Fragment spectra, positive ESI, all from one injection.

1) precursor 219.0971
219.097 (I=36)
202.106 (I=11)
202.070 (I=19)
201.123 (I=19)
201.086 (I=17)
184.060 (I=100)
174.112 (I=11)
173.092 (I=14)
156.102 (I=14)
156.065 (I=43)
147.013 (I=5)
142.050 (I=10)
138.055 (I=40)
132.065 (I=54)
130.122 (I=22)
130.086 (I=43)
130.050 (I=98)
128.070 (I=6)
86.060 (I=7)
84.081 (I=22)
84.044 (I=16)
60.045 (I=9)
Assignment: C8H15N2O5+; most likely C8H14N2O5 as [M+H]+. No structure assigned. Class: Carboxylic acids and derivatives. Confidence 0.93. Retention time: 1.6 min.
Annotated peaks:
  60.045: C2H6NO+
  84.044: C4H6NO+
  84.081: C5H10N+
  86.060: C4H8NO+
  128.070: C6H10NO2+ (loss of C2H5NO3)
  130.050: C5H8NO3+ (loss of C3H7NO2)
  130.086: C6H12NO2+ (loss of C2H3NO3)
  132.065: C5H10NO3+ (loss of C3H5NO2)
  138.055: C7H8NO2+ (loss of CH7NO3)
  142.050: C6H8NO3+ (loss of C2H7NO2)
  156.065: C7H10NO3+ (loss of CH5NO2)
  173.092: C7H13N2O3+ (loss of CH2O2)
  184.060: C8H10NO4+ (loss of H2O + NH3)
  201.086: C8H13N2O4+ (loss of H2O)
  202.070: C8H12NO5+ (loss of NH3)
  219.097: C8H15N2O5+ precursor

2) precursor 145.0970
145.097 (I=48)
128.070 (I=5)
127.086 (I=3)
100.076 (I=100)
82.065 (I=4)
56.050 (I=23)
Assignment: Ion formula C6H13N2O2+; adduct and structure open. Confidence 1.00. Retention time: 1.5 min.
Annotated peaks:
  56.050: C3H6N+ (loss of C3H7NO2)
  100.076: C5H10NO+ (loss of CH3NO)
  128.070: C6H10NO2+ (loss of NH3)
  145.097: C6H13N2O2+ precursor

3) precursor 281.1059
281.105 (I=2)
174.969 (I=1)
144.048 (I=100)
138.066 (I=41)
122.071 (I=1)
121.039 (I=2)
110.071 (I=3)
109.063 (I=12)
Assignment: Best formula C12H16N4O2S as [M+H]+; not identified further. Retention time: 1.7 min.
Annotated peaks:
  109.063: C5H7N3+•
  138.066: C6H8N3O+
  144.048: C6H10NOS+
  281.105: C12H17N4O2S+ precursor

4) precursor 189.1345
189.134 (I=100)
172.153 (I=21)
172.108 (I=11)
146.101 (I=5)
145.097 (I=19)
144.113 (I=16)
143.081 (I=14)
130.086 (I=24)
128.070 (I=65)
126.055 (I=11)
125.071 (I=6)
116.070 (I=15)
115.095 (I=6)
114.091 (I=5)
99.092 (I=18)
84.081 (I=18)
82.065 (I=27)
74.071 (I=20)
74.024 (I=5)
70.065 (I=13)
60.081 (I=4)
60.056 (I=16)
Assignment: C7H17N4O2+; most likely C7H16N4O2 as [M+H]+. No structure assigned. Class: Carboxylic acids and derivatives. Confidence 0.84. Retention time: 1.6 min.
Annotated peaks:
  60.081: C3H10N+
  70.065: C4H8N+
  74.024: C2H4NO2+
  82.065: C5H8N+
  84.081: C5H10N+
  99.092: C5H11N2+ (loss of C2H6N2O2)
  114.091: C6H12NO+ (loss of CH5N3O)
  116.070: C5H10NO2+ (loss of C2H7N3)
  125.071: C6H9N2O+ (loss of CH8N2O)
  128.070: C6H10NO2+ (loss of CH7N3)
  130.086: C6H12NO2+ (loss of CH5N3)
  143.081: C6H11N2O2+ (loss of CH6N2)
  144.113: C6H14N3O+ (loss of CH3NO)
  145.097: C6H13N2O2+ (loss of CH4N2)
  172.108: C7H14N3O2+ (loss of NH3)
  189.134: C7H17N4O2+ precursor

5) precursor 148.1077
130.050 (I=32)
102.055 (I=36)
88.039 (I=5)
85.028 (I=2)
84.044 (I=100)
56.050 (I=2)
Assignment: Ion formula C5H14N3O2+; adduct and structure open. Confidence 0.97. Retention time: 1.6 min.
Annotated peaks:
  84.044: C4H6NO+ (loss of CH8N2O)
  88.039: C3H6NO2+ (loss of C2H8N2)
  102.055: C4H8NO2+ (loss of CH6N2)

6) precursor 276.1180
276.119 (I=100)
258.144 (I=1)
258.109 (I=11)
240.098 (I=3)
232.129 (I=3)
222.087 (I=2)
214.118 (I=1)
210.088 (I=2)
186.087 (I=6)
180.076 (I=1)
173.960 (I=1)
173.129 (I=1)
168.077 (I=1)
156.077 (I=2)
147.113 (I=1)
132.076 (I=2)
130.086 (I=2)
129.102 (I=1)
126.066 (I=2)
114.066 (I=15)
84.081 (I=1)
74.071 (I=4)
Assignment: Ion formula C10H18N3O6+; adduct and structure open. Confidence 0.99. Retention time: 1.6 min.
Annotated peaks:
  84.081: C5H10N+
  114.066: C4H8N3O+
  126.066: C5H8N3O+
  129.102: C6H13N2O+
  130.086: C6H12NO2+
  132.076: C4H10N3O2+
  147.113: C6H15N2O2+
  156.077: C6H10N3O2+
  168.077: C7H10N3O2+
  173.129: C8H17N2O2+
  186.087: C7H12N3O3+ (loss of C3H6O3)
  214.118: C9H16N3O3+ (loss of CH2O3)
  222.087: C10H12N3O3+ (loss of 3 H2O)
  232.129: C9H18N3O4+ (loss of CO2)
  240.098: C10H14N3O4+ (loss of 2 H2O)
  258.109: C10H16N3O5+ (loss of H2O)
  276.119: C10H18N3O6+ precursor

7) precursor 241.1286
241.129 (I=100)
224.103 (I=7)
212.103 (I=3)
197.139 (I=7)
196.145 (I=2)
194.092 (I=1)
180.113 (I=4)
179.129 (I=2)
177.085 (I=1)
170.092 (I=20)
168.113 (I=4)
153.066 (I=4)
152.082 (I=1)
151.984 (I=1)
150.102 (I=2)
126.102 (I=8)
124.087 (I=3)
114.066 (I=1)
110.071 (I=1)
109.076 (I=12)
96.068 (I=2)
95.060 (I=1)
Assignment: [M+H]+, C10H16N4O3, Cn1cncc1CC(N=C(O)CCN)C(=O)O, Anserine [level 2]. Compound class: Peptidomimetics. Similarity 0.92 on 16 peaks. Retention time: 1.5 min.
Annotated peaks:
  95.060: C5H7N2+ (piece *Cc1cncn1C)
  109.076: C6H9N2+
  124.087: C6H10N3+
  126.102: C6H12N3+
  150.102: C8H12N3+ (loss of C2H5NO3)
  153.066: C7H9N2O2+ (piece *C(Cc1cncn1C)C(=O)O)
  168.113: C8H14N3O+ (loss of C2H3NO2)
  170.092: C7H12N3O2+ (loss of C3H5NO)
  179.129: C9H15N4+ (loss of CH2O3)
  180.113: C9H14N3O+ (loss of CH3NO2)
  194.092: C9H12N3O2+ (loss of CH5NO)
  197.139: C9H17N4O+ (loss of CO2)
  212.103: C9H14N3O3+ (loss of CH3N)
  224.103: C10H14N3O3+ (loss of NH3)
  241.129: C10H17N4O3+ precursor

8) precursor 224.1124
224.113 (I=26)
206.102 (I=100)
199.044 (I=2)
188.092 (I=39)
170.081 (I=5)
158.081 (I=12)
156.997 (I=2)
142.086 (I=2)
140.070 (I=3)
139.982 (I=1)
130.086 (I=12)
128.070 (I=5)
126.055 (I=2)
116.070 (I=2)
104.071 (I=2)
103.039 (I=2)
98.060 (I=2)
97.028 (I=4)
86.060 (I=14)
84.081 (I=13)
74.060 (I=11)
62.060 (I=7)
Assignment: Level 3: related to the [M+H]+ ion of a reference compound, CC(CO)NC(C=O)C(O)C(O)C(O)CO, with -CH2 (-14.0157 Da). 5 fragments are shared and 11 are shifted. So [M+H]+ of C8H17NO6. Likely change: one CH2 fewer (demethylated form or lower homolog). The link is tentative. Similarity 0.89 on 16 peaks. Retention time: 1.5 min.
Annotated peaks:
  62.060: C2H8NO+
  74.060: C3H8NO+
  84.081: C5H10N+
  86.060: C4H8NO+
  97.028: C5H5O2+
  98.060: C5H8NO+
  103.039: C4H7O3+
  104.071: C4H10NO2+
  116.070: C5H10NO2+
  126.055: C6H8NO2+ (loss of C2H10O4)
  128.070: C6H10NO2+ (loss of C2H8O4)
  130.086: C6H12NO2+ (loss of C2H6O4)
  140.070: C7H10NO2+ (loss of CH8O4)
  142.086: C7H12NO2+ (loss of CH6O4)
  158.081: C7H12NO3+ (loss of CH6O3)
  170.081: C8H12NO3+ (loss of 3 H2O)
  188.092: C8H14NO4+ (loss of 2 H2O)
  206.102: C8H16NO5+ (loss of H2O)
  224.113: C8H18NO6+ precursor

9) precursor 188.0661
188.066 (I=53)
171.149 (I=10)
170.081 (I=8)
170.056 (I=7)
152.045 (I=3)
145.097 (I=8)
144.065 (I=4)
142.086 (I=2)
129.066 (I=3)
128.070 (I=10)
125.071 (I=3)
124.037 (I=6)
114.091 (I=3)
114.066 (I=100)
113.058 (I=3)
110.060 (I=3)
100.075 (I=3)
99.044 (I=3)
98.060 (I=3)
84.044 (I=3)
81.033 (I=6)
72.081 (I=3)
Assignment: C6H10N3O4+; most likely C6H9N3O4 as [M+H]+. No structure assigned. Confidence 0.83. Retention time: 1.7 min.
Annotated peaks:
  81.033: C5H5O+
  114.066: C4H8N3O+ (loss of C2H2O3)
  170.056: C6H8N3O3+ (loss of H2O)
  188.066: C6H10N3O4+ precursor

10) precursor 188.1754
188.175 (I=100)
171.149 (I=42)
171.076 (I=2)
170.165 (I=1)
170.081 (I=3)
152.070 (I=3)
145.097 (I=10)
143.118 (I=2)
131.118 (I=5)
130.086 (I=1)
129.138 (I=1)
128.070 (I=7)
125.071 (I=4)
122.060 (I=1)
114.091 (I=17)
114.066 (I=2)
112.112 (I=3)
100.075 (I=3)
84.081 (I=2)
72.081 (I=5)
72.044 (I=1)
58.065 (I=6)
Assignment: [M+H]+ of C9H21N3O. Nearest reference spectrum N8-Acetylspermidine, CC(O)=NCCCCNCCCN; the fit is partial, so an isomer is as likely. (Carboximidic acids and derivatives). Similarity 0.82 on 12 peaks. Retention time: 1.6 min.
Annotated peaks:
  58.065: C3H8N+
  72.044: C3H6NO+
  72.081: C4H10N+
  84.081: C5H10N+
  100.075: C5H10NO+ (loss of C4H12N2)
  112.112: C7H14N+ (loss of C2H8N2O)
  114.091: C6H12NO+ (loss of C3H10N2)
  129.138: C7H17N2+ (loss of C2H5NO)
  131.118: C6H15N2O+ (loss of C3H7N)
  143.118: C7H15N2O+ (loss of C2H7N)
  170.165: C9H20N3+ (loss of H2O)
  171.149: C9H19N2O+ (loss of NH3)
  188.175: C9H22N3O+ precursor

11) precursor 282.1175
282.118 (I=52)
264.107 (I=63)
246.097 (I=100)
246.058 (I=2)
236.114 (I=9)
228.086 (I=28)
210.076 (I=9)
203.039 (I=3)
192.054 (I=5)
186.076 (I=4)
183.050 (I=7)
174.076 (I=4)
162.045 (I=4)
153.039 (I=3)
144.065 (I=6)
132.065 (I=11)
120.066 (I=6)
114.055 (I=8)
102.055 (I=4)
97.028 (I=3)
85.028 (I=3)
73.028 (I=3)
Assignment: C10H20NO8+; most likely C10H19NO8 as [M+H]+. No structure assigned. Confidence 0.95. Retention time: 1.6 min.
Annotated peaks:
  114.055: C5H8NO2+
  120.066: C4H10NO3+
  132.065: C5H10NO3+
  144.065: C6H10NO3+
  183.050: C5H11O7+ (loss of C5H9NO)
  186.076: C8H12NO4+ (loss of C2H8O4)
  210.076: C10H12NO4+ (loss of H8O4)
  228.086: C10H14NO5+ (loss of 3 H2O)
  246.097: C10H16NO6+ (loss of 2 H2O)
  264.107: C10H18NO7+ (loss of H2O)
  282.118: C10H20NO8+ precursor

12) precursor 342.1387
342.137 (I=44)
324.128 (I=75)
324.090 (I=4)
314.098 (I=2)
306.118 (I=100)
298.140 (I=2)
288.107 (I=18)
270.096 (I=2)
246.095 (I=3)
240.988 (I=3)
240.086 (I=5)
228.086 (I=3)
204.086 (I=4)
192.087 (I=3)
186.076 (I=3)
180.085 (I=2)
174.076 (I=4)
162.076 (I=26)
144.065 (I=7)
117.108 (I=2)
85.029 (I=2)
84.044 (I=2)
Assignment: C12H24NO10+; most likely C12H23NO10 as [M+H]+. No structure assigned. Confidence 0.95. Retention time: 1.5 min.
Annotated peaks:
  144.065: C6H10NO3+
  162.076: C6H12NO4+
  174.076: C7H12NO4+
  204.086: C8H14NO5+
  240.086: C11H14NO5+
  288.107: C12H18NO7+ (loss of 3 H2O)
  306.118: C12H20NO8+ (loss of 2 H2O)
  324.128: C12H22NO9+ (loss of H2O)
  342.137: C12H24NO10+ precursor

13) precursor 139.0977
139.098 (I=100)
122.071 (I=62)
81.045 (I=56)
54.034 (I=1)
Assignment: Ion formula C6H11N4+; adduct and structure open. Confidence 1.00. Retention time: 1.5 min.
Annotated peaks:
  81.045: C4H5N2+ (loss of C2H6N2)
  122.071: C6H8N3+ (loss of NH3)
  139.098: C6H11N4+ precursor

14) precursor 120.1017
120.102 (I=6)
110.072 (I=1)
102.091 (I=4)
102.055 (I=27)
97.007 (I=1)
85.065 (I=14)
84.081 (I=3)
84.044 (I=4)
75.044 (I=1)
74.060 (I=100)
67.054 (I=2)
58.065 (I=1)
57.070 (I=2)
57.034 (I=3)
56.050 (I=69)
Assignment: C5H14NO2+; most likely C5H13NO2 as [M+H]+. No structure assigned. Confidence 0.98. Retention time: 1.7 min.
Chance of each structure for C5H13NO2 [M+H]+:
  2-(ethylamino)propane-1,1-diol, CCNC(C)C(O)O, p=35%
  not listed, p=65%
Annotated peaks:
  56.050: C3H6N+ (loss of C2H8O2)
  74.060: C3H8NO+ (loss of C2H6O)
  85.065: C5H9O+ (loss of H2O + NH3)
  120.102: C5H14NO2+ precursor

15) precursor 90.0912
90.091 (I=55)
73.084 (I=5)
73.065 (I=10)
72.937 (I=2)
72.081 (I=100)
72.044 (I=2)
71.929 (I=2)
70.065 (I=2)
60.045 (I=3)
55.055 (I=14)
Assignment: Ion formula C4H12NO+; adduct and structure open. This ion alone may not settle the call. Confidence 0.98. Retention time: 1.7 min.
Annotated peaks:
  55.055: C4H7+ (loss of H2O + NH3)
  73.065: C4H9O+ (loss of NH3)
  90.091: C4H12NO+ precursor

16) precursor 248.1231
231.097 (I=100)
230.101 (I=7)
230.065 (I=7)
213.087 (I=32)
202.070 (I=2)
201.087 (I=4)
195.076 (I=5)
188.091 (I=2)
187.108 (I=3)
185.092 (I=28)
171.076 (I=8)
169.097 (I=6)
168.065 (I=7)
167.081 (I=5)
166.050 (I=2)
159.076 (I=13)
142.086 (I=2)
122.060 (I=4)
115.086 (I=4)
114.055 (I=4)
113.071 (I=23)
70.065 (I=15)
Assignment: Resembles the [M+H]+ spectrum of a known compound (CC(NC(CCCNC(N)=O)C(=O)O)C(O)O, m/z 250.1397); the precursor differs by -H2. (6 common, 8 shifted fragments) Formula C9H17N3O5, [M+H]+. Most simply two fewer hydrogens (one more ring or double bond), position undetermined. Treat the relationship as a lead only. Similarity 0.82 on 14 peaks. Retention time: 1.7 min.
Annotated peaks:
  70.065: C4H8N+
  113.071: C5H9N2O+
  114.055: C5H8NO2+
  142.086: C7H12NO2+
  159.076: C6H11N2O3+ (loss of C3H7NO2)
  167.081: C8H11N2O2+ (loss of CH7NO3)
  169.097: C8H13N2O2+ (loss of CH5NO3)
  171.076: C7H11N2O3+ (loss of C2H7NO2)
  185.092: C8H13N2O3+ (loss of CH5NO2)
  187.108: C8H15N2O3+ (loss of CH3NO2)
  188.091: C8H14NO4+ (loss of CH4N2O)
  213.087: C9H13N2O4+ (loss of H2O + NH3)
  231.097: C9H15N2O5+ (loss of NH3)

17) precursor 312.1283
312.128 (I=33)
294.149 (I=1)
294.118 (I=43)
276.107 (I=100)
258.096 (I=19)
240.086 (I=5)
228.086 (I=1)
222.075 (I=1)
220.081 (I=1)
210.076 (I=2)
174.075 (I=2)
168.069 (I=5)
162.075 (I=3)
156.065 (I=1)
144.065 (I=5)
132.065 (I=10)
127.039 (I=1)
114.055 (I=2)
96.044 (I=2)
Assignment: C11H22NO9+; most likely C11H21NO9 as [M+H]+. No structure assigned. Confidence 0.97. Retention time: 1.6 min.
Annotated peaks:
  132.065: C5H10NO3+
  144.065: C6H10NO3+
  240.086: C11H14NO5+ (loss of H8O4)
  258.096: C11H16NO6+ (loss of 3 H2O)
  276.107: C11H18NO7+ (loss of 2 H2O)
  294.118: C11H20NO8+ (loss of H2O)
  312.128: C11H22NO9+ precursor

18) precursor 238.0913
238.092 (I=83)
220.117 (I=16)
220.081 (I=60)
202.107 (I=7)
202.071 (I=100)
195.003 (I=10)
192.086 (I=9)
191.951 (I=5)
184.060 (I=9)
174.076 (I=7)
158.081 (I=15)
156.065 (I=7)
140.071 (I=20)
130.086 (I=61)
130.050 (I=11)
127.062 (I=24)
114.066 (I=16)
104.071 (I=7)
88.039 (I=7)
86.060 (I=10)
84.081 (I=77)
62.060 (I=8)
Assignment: C8H16NO7+; most likely C8H15NO7 as [M+H]+. No structure assigned. Confidence 0.93. Retention time: 1.6 min.
Annotated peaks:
  62.060: C2H8NO+
  84.081: C5H10N+
  86.060: C4H8NO+
  88.039: C3H6NO2+
  104.071: C4H10NO2+
  130.050: C5H8NO3+
  130.086: C6H12NO2+
  140.071: C7H10NO2+ (loss of CH6O5)
  156.065: C7H10NO3+ (loss of CH6O4)
  158.081: C7H12NO3+ (loss of CH4O4)
  174.076: C7H12NO4+ (loss of CH2O2 + H2O)
  184.060: C8H10NO4+ (loss of 3 H2O)
  192.086: C7H14NO5+ (loss of CH2O2)
  202.071: C8H12NO5+ (loss of 2 H2O)
  220.081: C8H14NO6+ (loss of H2O)
  238.092: C8H16NO7+ precursor

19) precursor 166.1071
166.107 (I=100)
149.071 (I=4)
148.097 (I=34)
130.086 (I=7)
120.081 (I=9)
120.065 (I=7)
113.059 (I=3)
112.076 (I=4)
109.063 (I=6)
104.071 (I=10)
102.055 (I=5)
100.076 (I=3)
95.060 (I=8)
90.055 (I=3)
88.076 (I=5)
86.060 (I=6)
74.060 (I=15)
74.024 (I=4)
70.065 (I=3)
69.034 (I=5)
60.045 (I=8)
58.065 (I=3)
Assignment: C6H16NO4+; most likely C6H15NO4 as [M+H]+. No structure assigned. Confidence 0.97. Retention time: 1.5 min.
Chance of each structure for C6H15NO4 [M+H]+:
  4-(2-hydroxyethylamino)butane-1,2,3-triol, OCCNCC(O)C(O)CO, p=39%
  not listed, p=61%
Annotated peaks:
  58.065: C3H8N+
  60.045: C2H6NO+
  69.034: C4H5O+ (loss of C2H11NO3)
  70.065: C4H8N+ (loss of C2H8O4)
  74.024: C2H4NO2+ (loss of C4H12O2)
  74.060: C3H8NO+ (loss of C3H8O3)
  86.060: C4H8NO+ (loss of C2H8O3)
  88.076: C4H10NO+ (loss of C2H6O3)
  90.055: C3H8NO2+ (loss of C3H8O2)
  100.076: C5H10NO+ (loss of CH6O3)
  102.055: C4H8NO2+ (loss of C2H8O2)
  104.071: C4H10NO2+ (loss of C2H6O2)
  112.076: C6H10NO+ (loss of 3 H2O)
  113.059: C6H9O2+ (loss of 2 H2O + NH3)
  120.065: C4H10NO3+ (loss of C2H6O)
  130.086: C6H12NO2+ (loss of 2 H2O)
  148.097: C6H14NO3+ (loss of H2O)
  166.107: C6H16NO4+ precursor

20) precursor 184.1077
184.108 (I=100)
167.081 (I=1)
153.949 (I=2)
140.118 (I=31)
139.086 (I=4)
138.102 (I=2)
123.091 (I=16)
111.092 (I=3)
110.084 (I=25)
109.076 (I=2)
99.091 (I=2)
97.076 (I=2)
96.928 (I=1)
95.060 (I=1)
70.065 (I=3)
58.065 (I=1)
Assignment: C8H14N3O2+; most likely C8H13N3O2 as [M+H]+. No structure assigned. Class: Carboxylic acids and derivatives. Confidence 0.73. Retention time: 1.5 min.
Chance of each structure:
  2-amino-3-(2,3-dimethylimidazol-4-yl)propanoic acid, Cc1ncc(CC(N)C(=O)O)n1C as [M+H]+, p=14%
  2-amino-3-(1,3-dimethylimidazol-1-ium-4-yl)propanoic acid, Cn1c[n+](C)cc1CC(N)C(=O)O as [M]+, p=9%
  2-amino-3-(3,5-dimethylimidazol-4-yl)propanoic acid, Cc1ncn(C)c1CC(N)C(=O)O as [M+H]+, p=4%
  2-amino-3-(3-ethylimidazol-4-yl)propanoic acid, CCn1cncc1CC(N)C(=O)O as [M+H]+, p=3%
  not listed, p=70%
Annotated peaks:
  70.065: C4H8N+
  97.076: C5H9N2+ (loss of C3H5NO2)
  99.091: C5H11N2+ (loss of C3H3NO2)
  109.076: C6H9N2+ (loss of C2H5NO2)
  111.092: C6H11N2+ (loss of C2H3NO2)
  123.091: C7H11N2+ (loss of CH3NO2)
  138.102: C7H12N3+ (loss of CH2O2)
  139.086: C7H11N2O+ (loss of CH3NO)
  140.118: C7H14N3+ (loss of CO2)
  167.081: C8H11N2O2+ (loss of NH3)
  184.108: C8H14N3O2+ precursor

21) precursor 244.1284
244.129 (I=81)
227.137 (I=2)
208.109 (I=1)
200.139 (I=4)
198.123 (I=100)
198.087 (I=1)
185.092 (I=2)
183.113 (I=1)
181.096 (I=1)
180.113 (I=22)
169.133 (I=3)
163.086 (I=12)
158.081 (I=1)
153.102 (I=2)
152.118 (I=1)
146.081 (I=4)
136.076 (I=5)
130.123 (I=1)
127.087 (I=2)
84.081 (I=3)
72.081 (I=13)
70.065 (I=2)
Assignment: Ion formula C10H18N3O4+; adduct and structure open. Class: Carboxylic acids and derivatives. Confidence 0.99. Retention time: 1.5 min.
Annotated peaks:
  72.081: C4H10N+
  136.076: C8H10NO+
  163.086: C9H11N2O+ (loss of CH7NO3)
  180.113: C9H14N3O+ (loss of CH2O2 + H2O)
  198.123: C9H16N3O2+ (loss of CH2O2)
  200.139: C9H18N3O2+ (loss of CO2)
  244.129: C10H18N3O4+ precursor

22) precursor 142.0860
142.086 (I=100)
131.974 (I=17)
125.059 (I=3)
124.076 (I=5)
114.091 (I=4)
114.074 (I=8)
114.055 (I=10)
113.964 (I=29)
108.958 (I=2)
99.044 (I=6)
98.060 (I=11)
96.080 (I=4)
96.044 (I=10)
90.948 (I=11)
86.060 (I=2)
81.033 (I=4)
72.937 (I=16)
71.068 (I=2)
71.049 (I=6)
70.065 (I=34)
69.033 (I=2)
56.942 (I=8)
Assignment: Ion formula C7H12NO2+; adduct and structure open. Confidence 0.96. Retention time: 1.7 min.
Chance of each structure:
  Icofungipen, C=C1CC(N)C(C(=O)O)C1 as [M+H]+, p=11%
  8-azabicyclo[3.2.1]octane-1,2,7-triol, OC1CCC2CC(O)C1(O)N2 as [M+H-H2O]+, p=9%
  not listed, p=80%
Annotated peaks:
  69.033: C4H5O+ (loss of C3H7NO)
  70.065: C4H8N+ (loss of C3H4O2)
  71.049: C4H7O+ (loss of C3H5NO)
  81.033: C5H5O+ (loss of C2H7NO)
  86.060: C4H8NO+ (loss of C3H4O)
  96.044: C5H6NO+ (loss of C2H6O)
  96.080: C6H10N+ (loss of CH2O2)
  98.060: C5H8NO+ (loss of C2H4O)
  99.044: C5H7O2+ (loss of C2H5N)
  114.055: C5H8NO2+ (loss of C2H4)
  114.091: C6H12NO+ (loss of CO)
  124.076: C7H10NO+ (loss of H2O)
  125.059: C7H9O2+ (loss of NH3)
  142.086: C7H12NO2+ precursor

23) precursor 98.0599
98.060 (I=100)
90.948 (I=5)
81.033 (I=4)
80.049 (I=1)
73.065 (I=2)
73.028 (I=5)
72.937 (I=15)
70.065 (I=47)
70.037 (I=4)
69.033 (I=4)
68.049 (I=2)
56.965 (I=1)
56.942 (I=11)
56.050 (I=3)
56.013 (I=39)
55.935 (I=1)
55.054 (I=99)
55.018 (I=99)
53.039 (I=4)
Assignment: Ion formula C5H8NO+; adduct and structure open. Possibly formed in the source. Confidence 1.00. Retention time: 1.7 min.
Annotated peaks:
  53.039: C4H5+ (loss of CH3NO)
  55.018: C3H3O+ (loss of C2H5N)
  55.054: C4H7+ (loss of HNCO)
  56.013: C2H2NO+ (loss of C3H6)
  70.065: C4H8N+ (loss of CO)
  98.060: C5H8NO+ precursor

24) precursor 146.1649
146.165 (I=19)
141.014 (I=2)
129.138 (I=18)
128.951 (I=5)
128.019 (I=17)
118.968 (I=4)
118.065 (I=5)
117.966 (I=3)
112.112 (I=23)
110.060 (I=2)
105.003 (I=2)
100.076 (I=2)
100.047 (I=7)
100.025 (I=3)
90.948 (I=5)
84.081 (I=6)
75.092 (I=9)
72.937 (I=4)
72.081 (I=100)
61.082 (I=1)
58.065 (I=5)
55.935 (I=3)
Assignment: [M+H]+ of C7H19N3: spermidine, NCCCCNCCCN. Class: Organonitrogen compounds. Confidence 0.90. Retention time: 1.1 min.
Chance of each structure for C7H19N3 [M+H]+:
  spermidine, NCCCCNCCCN, p=90%
  not listed, p=10%
Annotated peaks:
  58.065: C3H8N+ (loss of C4H12N2)
  72.081: C4H10N+ (piece *CCCCN)
  75.092: C3H11N2+ (loss of C4H9N)
  129.138: C7H17N2+ (loss of NH3)
  146.165: C7H20N3+ precursor

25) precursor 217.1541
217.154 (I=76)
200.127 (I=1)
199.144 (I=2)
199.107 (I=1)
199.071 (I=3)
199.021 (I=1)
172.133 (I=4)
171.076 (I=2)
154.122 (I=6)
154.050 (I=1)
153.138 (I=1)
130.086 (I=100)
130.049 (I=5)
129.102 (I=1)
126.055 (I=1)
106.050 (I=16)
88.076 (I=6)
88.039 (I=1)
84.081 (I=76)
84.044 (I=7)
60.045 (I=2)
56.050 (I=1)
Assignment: C10H21N2O3+; most likely C10H20N2O3 as [M+H]+. No structure assigned. Class: Carboxylic acids and derivatives. Confidence 0.96. Retention time: 1.7 min.
Chance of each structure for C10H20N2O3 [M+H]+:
  2-amino-6-morpholin-4-ylhexanoic acid, NC(CCCCN1CCOCC1)C(=O)O, p=6%
  NC(CCCCNCCCC=O)C(=O)O (in silico), p=4%
  not listed, p=90%
Annotated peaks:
  84.044: C4H6NO+
  84.081: C5H10N+
  88.076: C4H10NO+
  106.050: C3H8NO3+
  130.049: C5H8NO3+ (loss of C5H13N)
  130.086: C6H12NO2+ (loss of C4H9NO)
  154.122: C9H16NO+ (loss of CH5NO2)
  172.133: C9H18NO2+ (loss of CH3NO)
  217.154: C10H21N2O3+ precursor

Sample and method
Organism or sample type: Homo sapiens
Preparation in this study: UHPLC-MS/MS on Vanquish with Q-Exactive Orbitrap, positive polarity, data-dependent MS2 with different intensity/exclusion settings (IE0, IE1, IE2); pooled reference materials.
Sample metadata: material: stool; method: LC-MS/MS positive, data-dependent MS2 setting IE2; treatment: omnivore diet; extract: wet
Study: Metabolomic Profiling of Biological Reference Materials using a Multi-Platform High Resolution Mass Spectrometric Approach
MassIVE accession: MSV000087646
